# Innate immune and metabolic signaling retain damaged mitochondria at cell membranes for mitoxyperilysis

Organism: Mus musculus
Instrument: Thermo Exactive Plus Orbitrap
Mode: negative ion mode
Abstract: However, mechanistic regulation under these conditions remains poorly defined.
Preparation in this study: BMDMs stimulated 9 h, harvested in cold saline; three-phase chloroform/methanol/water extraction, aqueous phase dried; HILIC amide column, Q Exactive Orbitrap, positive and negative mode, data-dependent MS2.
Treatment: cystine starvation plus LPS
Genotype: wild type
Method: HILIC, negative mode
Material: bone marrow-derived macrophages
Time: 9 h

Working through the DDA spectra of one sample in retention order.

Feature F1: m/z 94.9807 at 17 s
94.9808 / 100 (CH3O3S- (precursor)), 91.9615 / 1, 79.9571 / 24, 76.9697 / 18 (CHO2S- (H2O lost)), 57.9239 / 1
Likely formula CH4O3S ([M-H]-, ion CH3O3S-). (p = 0.95).
Candidates for CH4O3S [M-H]-, with the chance of each: Methanesulfonic acid, CS(=O)(=O)O: 0.41 | C=S(=O)(O)O: 0.11 | O=[SH](O)=CO: 0.04 | not listed: 0.44

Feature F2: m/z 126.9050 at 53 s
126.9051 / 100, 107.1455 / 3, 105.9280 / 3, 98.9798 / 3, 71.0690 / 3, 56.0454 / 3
Not annotated.

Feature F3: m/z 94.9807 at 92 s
94.9808 / 100 (CH3O3S- (precursor)), 79.9571 / 24, 76.9697 / 2 (CHO2S- (H2O lost)), 73.9068 / 2, 56.9517 / 2
Likely formula CH4O3S ([M-H]-, ion CH3O3S-). Class: Organic sulfonic acids and derivatives. (p = 0.98).
Candidates for CH4O3S [M-H]-, with the chance of each: Methanesulfonic acid, CS(=O)(=O)O: 0.46 | methanesulfinoperoxoic acid, CS(=O)OO: 0.12 | C=S(=O)(O)O: 0.04 | not listed: 0.38

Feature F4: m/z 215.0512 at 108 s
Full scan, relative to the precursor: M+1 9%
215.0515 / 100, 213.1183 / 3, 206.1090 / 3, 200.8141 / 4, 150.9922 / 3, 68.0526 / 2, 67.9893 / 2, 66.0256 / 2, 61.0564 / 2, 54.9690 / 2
Unknown.

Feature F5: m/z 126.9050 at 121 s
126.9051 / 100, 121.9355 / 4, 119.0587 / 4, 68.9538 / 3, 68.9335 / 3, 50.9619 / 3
No annotation.

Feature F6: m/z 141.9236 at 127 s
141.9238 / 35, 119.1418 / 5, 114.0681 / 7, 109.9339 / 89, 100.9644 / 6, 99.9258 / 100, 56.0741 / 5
Unassigned.

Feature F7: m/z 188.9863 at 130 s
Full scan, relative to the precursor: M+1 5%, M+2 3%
188.9864 / 64 (C6H5O5S- (precursor)), 109.0295 / 100 (C6H5O2- (SO3 lost)), 107.0501 / 5, 79.9570 / 9
Likely formula C6H6O5S ([M-H]-, ion C6H5O5S-). (p = 1.00).
Candidates for C6H6O5S [M-H]-, with the chance of each: Pyrocatechol sulfate, O=S(=O)(O)Oc1ccccc1O: 0.21 | Quinol sulfate, O=S(=O)(O)Oc1ccc(O)cc1: 0.05 | not listed: 0.74

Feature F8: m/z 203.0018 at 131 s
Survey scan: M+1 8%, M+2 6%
203.0022 / 59 (C7H7O5S- (precursor)), 123.0452 / 100 (C7H7O2- (SO3 lost)), 80.9649 / 5 (HO3S- (C7H6O2 lost)), 79.9571 / 24
Likely formula C7H8O5S ([M-H]-, ion C7H7O5S-). Class: Organic sulfuric acids and derivatives. (p = 1.00)

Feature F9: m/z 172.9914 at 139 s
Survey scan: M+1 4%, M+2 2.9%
172.9915 / 100 (C6H5O4S- (precursor)), 93.0345 / 74 (C6H5O- (piece *Oc1ccccc1)), 79.9571 / 12
Best structure, with high confidence: Phenylsulfate, O=S(=O)(O)Oc1ccccc1 (C6H6O4S, [M-H]-). Class: Organic sulfuric acids and derivatives. (p = 0.91).
Candidates for C6H6O4S [M-H]-, with the chance of each: Phenylsulfate, O=S(=O)(O)Oc1ccccc1: 0.91 | not listed: 0.09

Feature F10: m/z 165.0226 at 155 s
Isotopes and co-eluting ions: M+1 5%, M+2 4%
165.0228 / 92 (C5H9O4S- (precursor)), 96.9601 / 100 (HO4S- (C5H8 lost)), 95.9523 / 4
Likely formula C5H10O4S ([M-H]-, ion C5H9O4S-). Class: Organic sulfuric acids and derivatives. (p = 0.99).
Candidates for C5H10O4S [M-H]-, with the chance of each: [(3-methylbut-2-en-1-yl)oxy]sulfonic acid, CC(C)=CCOS(=O)(=O)O: 0.16 | pent-2-enyl hydrogen sulfate, CCC=CCOS(=O)(=O)O (in silico): 0.03 | not listed: 0.81

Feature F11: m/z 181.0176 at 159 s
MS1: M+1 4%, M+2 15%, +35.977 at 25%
181.0179 / 100 (C5H9O5S- (precursor)), 178.9508 / 3, 151.0071 / 32 (C4H7O4S- (CH2O lost)), 96.9600 / 74 (HO4S- (C5H8O lost)), 82.0238 / 3, 80.9649 / 3 (HO3S- (C5H8O2 lost)), 79.9571 / 19
Likely formula C5H10O5S ([M-H]-, ion C5H9O5S-). Class: Organic sulfuric acids and derivatives. (p = 0.99).
Candidates for C5H10O5S [M-H]-, with the chance of each: CC1(COS(=O)(=O)O)COC1 (in silico): 0.11 | (5-methyl-2,2-dioxo-1,3,2-dioxathian-5-yl)methanol, CC1(CO)COS(=O)(=O)OC1: 0.07 | not listed: 0.82

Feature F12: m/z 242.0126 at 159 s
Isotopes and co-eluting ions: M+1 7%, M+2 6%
242.0128 / 48 (C9H8NO5S- (precursor)), 216.9759 / 4, 209.2028 / 4, 162.1081 / 4, 162.0562 / 100 (C9H8NO2- (SO3 lost)), 162.0204 / 5, 160.9164 / 5, 150.0531 / 5, 147.0327 / 9, 145.0220 / 5, 107.9641 / 5, 94.1027 / 4, 82.0985 / 4, 80.9649 / 8 (HO3S- (C9H7NO2 lost)), 79.9571 / 49, 53.9677 / 3
Likely formula C9H9NO5S ([M-H]-, ion C9H8NO5S-). Class: Organic sulfuric acids and derivatives. (p = 0.96).
Candidates for C9H9NO5S [M-H]-, with the chance of each: (6-methoxy-1H-indol-5-yl) hydrogen sulfate, COc1cc2[nH]ccc2cc1OS(=O)(=O)O: 0.19 | Cn1ccc2cc(OS(=O)(=O)O)c(O)cc21 (in silico): 0.07 | not listed: 0.74
